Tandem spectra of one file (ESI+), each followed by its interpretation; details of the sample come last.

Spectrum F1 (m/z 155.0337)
155.0336 = 126 <precursor>; 137.0232 = 104 <C7H5O3+ (loss of H2O)>; 127.0387 = 182 <C6H7O3+ (loss of CO)>; 109.1010 = 366; 109.0283 = 867 <C6H5O2+ (loss of CH2O2)>; 95.0854 = 175; 85.0283 = 99 <C4H5O2+ (loss of C3H2O2)>; 81.0698 = 183; 81.0334 = 1000 <C5H5O+ (loss of C2H2O3)>; 71.0127 = 249 <C3H3O2+ (loss of C4H4O2)>; 67.0543 = 732 <C5H7+ (loss of C2O4)>; 57.0337 = 89 <C3H5O+ (loss of C4H2O3)>; 55.0545 = 103 <C4H7+ (loss of C3O4)>; 53.0389 = 116 <C4H5+>
Call: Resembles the [M+H]+ spectrum of 2-(hydroxymethyl)benzoic acid (O=C(O)c1ccccc1CO, m/z 153.0546); the precursor differs by +O -CH2. That gives C7H6O4 ([M+H]+). The formula is firmer than the structure. tR 3 s.

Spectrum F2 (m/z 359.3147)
341.3035 = 520 <C21H41O3+ (loss of H2O)>; 177.0885 = 378; 123.1167 = 225 <C9H15+>; 109.1011 = 446 <C8H13+>; 97.1012 = 333 <C7H13+>; 95.0854 = 876 <C7H11+>; 85.1012 = 543 <C6H13+>; 83.0853 = 426 <C6H11+>; 81.0698 = 585 <C6H9+>; 71.0855 = 885 <C5H11+>; 69.0698 = 321 <C5H9+>; 67.0544 = 288 <C5H7+>; 57.0701 = 1000 <C4H9+>; 55.0546 = 218 <C4H7+>
Call: Lipid MG 18:0 (C21H42O4, [M+H]+), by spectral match. Belongs to monoacylglycerol. tR 9 s.

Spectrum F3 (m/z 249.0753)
249.0752 = 853 <precursor>; 231.0645 = 658 <C13H11O4+ (loss of H2O)>; 221.0802 = 1000 <C12H13O4+ (loss of CO)>; 221.0448 = 523 <C11H9O5+ (loss of C2H4)>; 205.0854 = 609 <C12H13O3+ (loss of CO2)>; 203.0699 = 688 <C12H11O3+ (loss of CH2O2)>; 193.0494 = 591 <C10H9O4+ (loss of C3H4O)>; 177.0907 = 355 <C11H13O2+ (loss of C2O3)>; 175.0752 = 460 <C11H11O2+ (loss of C2H2O3)>; 151.0388 = 333 <C8H7O3+ (loss of C5H6O2)>; 109.1011 = 417; 95.0854 = 759; 81.0698 = 554 <C6H9+>; 67.0543 = 315 <C5H7+>
Call: Composition C13H13O5+; not identified further. Estimated probability 0.98. tR 12 s.

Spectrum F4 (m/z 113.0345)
113.0344 = 1000 <precursor>; 96.0807 = 12; 96.0079 = 150 <C4H2NO2+ (loss of NH3)>; 95.0854 = 14; 95.0491 = 20; 95.0239 = 55 <C4H3N2O+ (loss of H2O)>; 90.9475 = 14; 72.9371 = 21; 71.0491 = 13; 70.0287 = 239 <C3H4NO+ (loss of HNCO)>; 69.0447 = 14 <C3H5N2+ (loss of CO2)>; 69.0335 = 69; 68.0495 = 11; 67.0543 = 29
Call: [M+H]+ of Uracil (C4H4N2O2); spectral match. O=c1cc[nH]c(=O)[nH]1. Compound class: Organoheterocyclic compounds / Diazines. tR 15 s.

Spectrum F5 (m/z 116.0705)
116.0705 = 347 <precursor>; 99.0440 = 196 <C5H7O2+ (loss of NH3)>; 98.0964 = 69; 98.0600 = 106 <C5H8NO+ (loss of H2O)>; 88.0756 = 57 <C4H10NO+ (loss of CO)>; 84.0443 = 1000 <C4H6NO+ (loss of CH4O)>; 74.0600 = 136 <C3H8NO+ (loss of C2H2O)>; 71.0491 = 311 <C4H7O+ (loss of CH3NO)>; 70.0651 = 259 <C4H8N+ (loss of CH2O2)>; 69.0699 = 183; 69.0335 = 60 <C4H5O+ (loss of CH5NO)>; 57.0701 = 278 <C4H9+ (loss of CHNO2)>; 57.0337 = 279 <C3H5O+ (loss of C2H5NO)>; 56.0497 = 466 <C3H6N+ (loss of C2H4O2)>
Call: Composition C5H10NO2+; not identified further. Estimated probability 1.00. tR 27 s.

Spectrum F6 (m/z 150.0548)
150.0546 = 1000 <precursor>; 133.0646 = 68; 123.0803 = 43; 122.0599 = 186 <C7H8NO+ (loss of CO)>; 106.0650 = 80 <C7H8N+ (loss of CO2)>; 105.0698 = 87; 105.0334 = 60 <C7H5O+ (loss of CH3NO)>; 95.0491 = 36 <C6H7O+ (loss of C2HNO)>; 94.0650 = 194 <C6H8N+ (loss of C2O2)>; 93.0698 = 56; 84.0555 = 78; 81.0698 = 39; 79.0542 = 44 <C6H7+ (loss of C2HNO2)>; 67.0543 = 66 <C5H7+ (loss of C3HNO2)>
Call: Composition C8H8NO2+; not identified further. Estimated probability 1.00. tR 28 s.

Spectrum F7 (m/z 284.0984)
152.0565 = 1000 <C5H6N5O+>; 149.1323 = 23; 137.0660 = 137; 136.0617 = 218 <C5H6N5+>; 135.1167 = 28; 121.1010 = 28; 97.1010 = 34; 95.0854 = 34; 85.1011 = 24; 83.0854 = 41 <C6H11+>; 81.0698 = 31; 71.0855 = 49 <C5H11+>; 69.0699 = 45 <C5H9+>; 57.0701 = 59 <C4H9+>
Call: Likely formula C10H13N5O5 ([M+H]+, ion C10H14N5O5+). Estimated probability 0.90. tR 28 s.
Ranked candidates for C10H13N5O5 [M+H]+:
- Guanosine, Nc1nc2c(ncn2C2OC(CO)C(O)C2O)c(=O)[nH]1 0.13
- Nc1c2ncn(C3OC(CO)C(O)C3O)c2nc[n+]1[O-] 0.05
- other 0.82

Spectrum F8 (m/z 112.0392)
112.0392 = 221 <precursor>; 96.0078 = 22; 95.0490 = 33; 94.0286 = 111 <C5H4NO+ (loss of H2O)>; 71.0491 = 24; 70.0287 = 41 <C3H4NO+ (loss of C2H2O)>; 69.0528 = 33; 69.0335 = 116 <C4H5O+ (loss of HNCO)>; 68.0495 = 1000 <C4H6N+ (loss of CO2)>; 67.0543 = 47
Call: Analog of 3-Furoic acid (O=C(O)c1ccoc1); mass difference -0.9840, +HN -O. Likely C5H5NO2, observed as [M+H]+. Most simply O replaced by NH (such as acid to amide), position undetermined. Treat the relationship as a lead only. tR 28 s.

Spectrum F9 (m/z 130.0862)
130.0860 = 601 <precursor>; 125.9608 = 111; 120.0237 = 118; 113.0595 = 123 <C6H9O2+ (loss of NH3)>; 112.0756 = 118 <C6H10NO+ (loss of H2O)>; 103.0543 = 111; 98.0599 = 225 <C5H8NO+ (loss of CH4O)>; 97.0076 = 392; 88.0755 = 175 <C4H10NO+ (loss of C2H2O)>; 86.0599 = 172 <C4H8NO+ (loss of C2H4O)>; 84.0807 = 294 <C5H10N+ (loss of CH2O2)>; 84.0443 = 1000 <C4H6NO+ (loss of C2H6O)>; 71.0491 = 250 <C4H7O+ (loss of C2H5NO)>; 69.0699 = 392 <C5H9+ (loss of CH3NO2)>
Call: Composition C6H12NO2+; not identified further. Estimated probability 0.98. tR 39 s.

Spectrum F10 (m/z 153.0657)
153.0655 = 706 <precursor>; 136.0392 = 678 <C7H6NO2+ (loss of NH3)>; 135.0802 = 69; 135.0439 = 86; 130.9818 = 145; 125.0708 = 1000 <C6H9N2O+ (loss of CO)>; 111.0440 = 111 <C6H7O2+ (loss of CH2N2)>; 110.0599 = 306 <C6H8NO+ (loss of HNCO)>; 109.0760 = 564 <C6H9N2+ (loss of CO2)>; 107.0854 = 87; 107.0491 = 98; 93.0698 = 58; 83.0490 = 96 <C5H7O+ (loss of C2H2N2O)>; 79.0542 = 122 <C6H7+ (loss of CH2N2O2)>
Call: Likely formula C7H8N2O2 ([M+H]+, ion C7H9N2O2+). Estimated probability 0.94. tR 39 s.

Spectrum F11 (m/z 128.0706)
128.0700 = 470 <precursor>; 111.0440 = 162 <C6H7O2+ (loss of NH3)>; 110.0601 = 115 <C6H8NO+ (loss of H2O)>; 109.0283 = 220; 100.0756 = 1000 <C5H10NO+ (loss of CO)>; 86.0600 = 83 <C4H8NO+ (loss of C2H2O)>; 85.0508 = 90; 83.0855 = 104; 83.0490 = 191 <C5H7O+ (loss of CH3NO)>; 82.0650 = 322 <C5H8N+ (loss of CH2O2)>; 81.0698 = 172; 81.0334 = 184 <C5H5O+ (loss of CH5NO)>; 72.0807 = 807 <C4H10N+ (loss of C2O2)>; 55.0545 = 441 <C4H7+ (loss of C2H3NO2)>
Call: Composition C6H10NO2+; not identified further. Estimated probability 0.94. tR 42 s.

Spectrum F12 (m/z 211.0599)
211.0597 = 167 <precursor>; 193.0492 = 123 <C10H9O4+ (loss of H2O)>; 170.0809 = 79; 166.0590 = 39; 165.0544 = 1000 <C9H9O3+ (loss of CH2O2)>; 151.0389 = 73 <C8H7O3+ (loss of C2H4O2)>; 141.1021 = 62; 137.0596 = 103 <C8H9O2+ (loss of C2H2O3)>; 133.0283 = 44 <C8H5O2+ (loss of C2H6O3)>; 123.0440 = 47 <C7H7O2+ (loss of C3H4O3)>; 121.0647 = 112 <C8H9O+ (loss of C2H2O4)>; 81.0334 = 45 <C5H5O+>; 70.0651 = 58; 57.0701 = 245
Call: Likely formula C10H10O5 ([M+H]+, ion C10H11O5+). Estimated probability 0.86. tR 58 s.

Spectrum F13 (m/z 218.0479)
218.0480 = 302 <precursor>; 200.0374 = 361 <C8H10NO3S+ (loss of H2O)>; 194.9823 = 175; 194.9434 = 223; 190.0529 = 460 <C7H12NO3S+ (loss of CO)>; 183.0650 = 232; 176.9717 = 357; 156.0653 = 504 <C7H10NO3+ (loss of CH2OS)>; 137.0596 = 543 <C8H9O2+ (loss of H3NO2S)>; 132.0477 = 1000 <C5H10NOS+ (loss of C3H2O3)>; 104.0528 = 552 <C4H10NS+>; 104.0341 = 221 <C3H6NO3+>; 87.0262 = 354 <C4H7S+>; 70.0651 = 184 <C4H8N+>
Call: Ion formula probably C8H12NO4S+. Estimated probability 0.78. tR 60 s.

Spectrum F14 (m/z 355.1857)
355.1857 = 346 <precursor>; 328.1938 = 91; 327.1908 = 1000 <C16H27N2O5+ (loss of CO)>; 295.1643 = 58 <C15H23N2O4+ (loss of C2H4O2)>; 267.1704 = 38; 265.1544 = 510 <C14H21N2O3+ (loss of C3H6O3)>; 237.1594 = 69 <C13H21N2O2+>; 210.1122 = 42 <C11H16NO3+>; 198.1122 = 33; 179.1538 = 61 <C11H19N2+>; 126.0912 = 116 <C7H12NO+>; 121.0285 = 46 <C7H5O2+>; 96.0806 = 47 <C6H10N+>; 84.0807 = 170 <C5H10N+>
Call: Composition C17H27N2O6+; not identified further. Estimated probability 0.99. tR 124 s.

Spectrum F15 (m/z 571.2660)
434.8917 = 23; 428.1093 = 24; 402.4727 = 23; 297.1276 = 449 <C9H18N6NaO4+>; 267.1169 = 174 <C8H16N6NaO3+>; 249.1071 = 93; 237.1067 = 1000 <C7H14N6NaO2+>; 235.0911 = 132 <C7H12N6NaO2+>; 205.0806 = 420 <C6H10N6NaO+>; 173.0546 = 106; 136.9154 = 20; 110.9544 = 20
Call: Composition C18H36N12NaO8+; not identified further. Estimated probability 0.98. tR 131 s.
Ranked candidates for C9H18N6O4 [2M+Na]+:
- COCN(CO)c1nc(N)nc(N(CO)COC)n1 (in silico) 0.14
- COCN(COC)c1nc(N)nc(N(CO)CO)n1 0.06
- COCNc1nc(NCOC)nc(N(CO)CO)n1 0.05
- other 0.75

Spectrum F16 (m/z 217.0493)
217.0493 = 1000 <precursor>; 194.9435 = 18; 190.0579 = 54; 189.0545 = 876 <C11H9O3+ (loss of CO)>; 176.9720 = 21; 172.0967 = 20
Call: Composition C12H9O4+; not identified further. Estimated probability 1.00. tR 139 s.
Ranked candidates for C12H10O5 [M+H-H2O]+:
- Cc1c(CC(=O)O)c(=O)oc2cc(O)ccc12 0.10
- other 0.90

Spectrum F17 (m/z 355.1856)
355.1859 = 353 <precursor>; 328.1944 = 110; 327.1910 = 1000 <C16H27N2O5+ (loss of CO)>; 299.1958 = 33; 295.1648 = 52 <C15H23N2O4+ (loss of C2H4O2)>; 267.1703 = 24; 265.1546 = 48 <C14H21N2O3+ (loss of C3H6O3)>; 237.1590 = 30; 210.1122 = 36; 198.1123 = 24; 179.1541 = 52 <C11H19N2+>; 176.0705 = 32; 96.0807 = 29; 84.0807 = 110 <C5H10N+>
Call: Composition C17H27N2O6+; not identified further. Estimated probability 0.99. tR 145 s.

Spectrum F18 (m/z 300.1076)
264.0864 = 157 <C13H14NO5+ (loss of 2 H2O)>; 228.0652 = 78 <C13H10NO3+ (loss of H8O4)>; 198.0547 = 319 <C12H8NO2+>; 193.1382 = 104; 162.0546 = 117 <C9H8NO2+>; 145.0493 = 129 <C6H9O4+>; 143.0940 = 177; 138.0548 = 748 <C7H8NO2+>; 127.0388 = 176 <C6H7O3+>; 123.1167 = 85 <C9H15+>; 120.0442 = 1000 <C7H6NO+>; 97.0284 = 86 <C5H5O2+>; 85.0283 = 525 <C4H5O2+>; 69.0335 = 115 <C4H5O+>
Call: Likely formula C13H17NO7 ([M+H]+, ion C13H18NO7+). Estimated probability 0.97. tR 151 s.
Ranked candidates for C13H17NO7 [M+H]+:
- O=C(O)c1ccccc1NC1OC(CO)C(O)C(O)C1O 0.36
- anthraniloyl-O-glucose, Nc1ccccc1C(=O)OC1OC(CO)C(O)C(O)C1O 0.05
- other 0.59

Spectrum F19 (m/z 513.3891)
513.3892 = 317 <precursor>; 198.1852 = 51 <C12H24NO+>; 142.1226 = 59 <C8H16NO+>; 123.1167 = 104 <C9H15+>; 117.1102 = 28; 116.1069 = 1000 <C6H14NO+>; 84.0807 = 57 <C5H10N+>; 81.0698 = 30; 76.0757 = 22
Call: Composition C28H53N2O6+; not identified further. Estimated probability 0.99. tR 166 s.

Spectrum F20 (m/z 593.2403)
593.2404 = 1000 <precursor>; 432.1900 = 18; 431.1877 = 227 <C18H32NaO10+>; 421.1311 = 10 <C15H26NaO12+>; 397.0403 = 12; 365.1047 = 22 <C12H22NaO11+>; 347.0939 = 7; 289.0183 = 9; 269.1368 = 7; 259.0789 = 7; 203.0526 = 8
Call: Likely formula C24H42O15 ([M+Na]+, ion C24H42NaO15+). Estimated probability 0.99. tR 169 s.

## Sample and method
Species: Alternaria
Instrument: Q Exactive
Material: fungal culture extract
Time: 3 weeks
Extract: ethyl acetate
Method: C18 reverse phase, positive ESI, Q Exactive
Study: Chemical and Genetic Fungal Diversity
Keywords: LCMS, ALTERNARIA
